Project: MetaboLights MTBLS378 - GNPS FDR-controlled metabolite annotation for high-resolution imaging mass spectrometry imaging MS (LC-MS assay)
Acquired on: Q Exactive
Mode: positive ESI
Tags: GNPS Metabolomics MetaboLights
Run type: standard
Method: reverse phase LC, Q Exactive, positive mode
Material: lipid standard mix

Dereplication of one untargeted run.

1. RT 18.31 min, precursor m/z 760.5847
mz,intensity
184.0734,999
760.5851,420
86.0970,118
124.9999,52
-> Level 3: PC 34:1 | C42H82NO8P | [M+H]+.
Peaks: 86.0970: C5H12N+; 760.5851: precursor

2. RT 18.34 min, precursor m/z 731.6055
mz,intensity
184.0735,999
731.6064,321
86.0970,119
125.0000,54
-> Fragments are those of a sphingomyelin. Mass fits SM 36:1;O2, C41H83N2O6P, as [M+H]+.
Peaks: 86.0970: C5H12N+; 731.6064: precursor

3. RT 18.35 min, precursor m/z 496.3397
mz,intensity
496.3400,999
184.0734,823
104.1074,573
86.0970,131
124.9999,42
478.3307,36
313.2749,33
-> LPC 16:0, C24H50NO7P, [M+H]+; lysophosphatidylcholine by its class-specific fragments.
Peaks: 86.0970: C5H12N+; 104.1074: C5H14NO+; 313.2749: C19H37O3+ (C5H14NO4P lost); 478.3307: C24H49NO6P+ (H2O lost); 496.3400: precursor

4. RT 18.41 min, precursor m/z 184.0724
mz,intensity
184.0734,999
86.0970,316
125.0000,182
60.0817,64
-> The ion is C5H15NO4P+. May be an in-source fragment.
Peaks: 60.0817: C3H10N+ (C2H5O4P lost); 86.0970: C5H12N+ (H3PO4 lost)

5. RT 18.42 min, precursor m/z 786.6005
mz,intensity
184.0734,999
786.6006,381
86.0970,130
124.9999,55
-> PC 36:2, C44H84NO8P, [M+H]+; phosphatidylcholine by its class-specific fragments.
Peaks: 86.0970: C5H12N+; 786.6006: precursor

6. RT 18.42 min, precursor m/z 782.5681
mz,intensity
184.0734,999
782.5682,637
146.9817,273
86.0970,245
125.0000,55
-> The ion is C42H82NNaO8P+.
Peaks: 86.0970: C5H12N+; 146.9817: C2H5NaO4P+; 782.5682: precursor

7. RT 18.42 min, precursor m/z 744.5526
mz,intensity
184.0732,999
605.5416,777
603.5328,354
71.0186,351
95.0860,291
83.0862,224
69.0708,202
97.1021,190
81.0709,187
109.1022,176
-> The ion is C41H79NO8P+.
Peaks: 69.0708: C5H9+; 81.0709: C6H9+; 83.0862: C6H11+; 95.0860: C7H11+; 97.1021: C7H13+; 109.1022: C8H13+; 605.5416: C38H71NO4+•

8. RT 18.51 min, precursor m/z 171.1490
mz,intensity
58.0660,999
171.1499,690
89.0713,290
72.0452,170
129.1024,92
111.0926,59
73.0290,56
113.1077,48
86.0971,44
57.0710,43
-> The ion is C9H19N2O+.
Ranked candidates for C9H18N2O [M+H]+: 11% 3-Cyclohexyl-1,1-dimethylurea, CN(C)C(=O)NC1CCCCC1; 89% other
Peaks: 57.0710: C4H9+ (C5H10N2O lost); 58.0660: C3H8N+ (C6H11NO lost); 72.0452: C3H6NO+ (C6H13N lost); 86.0971: C5H12N+ (C4H7NO lost); 89.0713: C3H9N2O+ (C6H10 lost); 111.0926: C6H11N2+ (C3H8O lost); 113.1077: C6H13N2+ (C3H6O lost); 129.1024: C6H13N2O+ (C3H6 lost); 171.1499: precursor

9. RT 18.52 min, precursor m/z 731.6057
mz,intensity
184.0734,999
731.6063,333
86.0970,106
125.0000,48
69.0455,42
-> sphingomyelin; SM 36:1;O2; C41H83N2O6P; [M+H]+.
Peaks: 69.0455: C3H5N2+; 86.0970: C5H12N+; 731.6063: precursor

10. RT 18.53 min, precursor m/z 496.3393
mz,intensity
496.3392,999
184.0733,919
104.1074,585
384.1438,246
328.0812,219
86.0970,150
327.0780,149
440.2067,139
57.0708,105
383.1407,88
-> LPC 16:0, C24H50NO7P, [M+H]+; lysophosphatidylcholine by its class-specific fragments.
Peaks: 57.0708: C4H9+; 86.0970: C5H12N+; 104.1074: C5H14NO+; 496.3392: precursor

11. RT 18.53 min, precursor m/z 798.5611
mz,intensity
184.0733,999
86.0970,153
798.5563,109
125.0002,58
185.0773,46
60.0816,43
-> Lipid PC 36:4;O (C44H80NO9P, [M+H]+); chains and positions are not fixed.
Peaks: 60.0816: C3H10N+; 86.0970: C5H12N+

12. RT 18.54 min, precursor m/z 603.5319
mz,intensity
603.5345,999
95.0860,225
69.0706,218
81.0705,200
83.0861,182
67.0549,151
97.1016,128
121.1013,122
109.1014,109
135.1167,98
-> Ion C39H71O4+, likely [M+H-H2O]+ of C39H72O5; structure open. Class: Glycerolipids.
Peaks: 67.0549: C5H7+; 69.0706: C5H9+; 81.0705: C6H9+; 83.0861: C6H11+; 95.0860: C7H11+; 97.1016: C7H13+; 109.1014: C8H13+; 121.1013: C9H13+; 135.1167: C10H15+; 603.5345: precursor
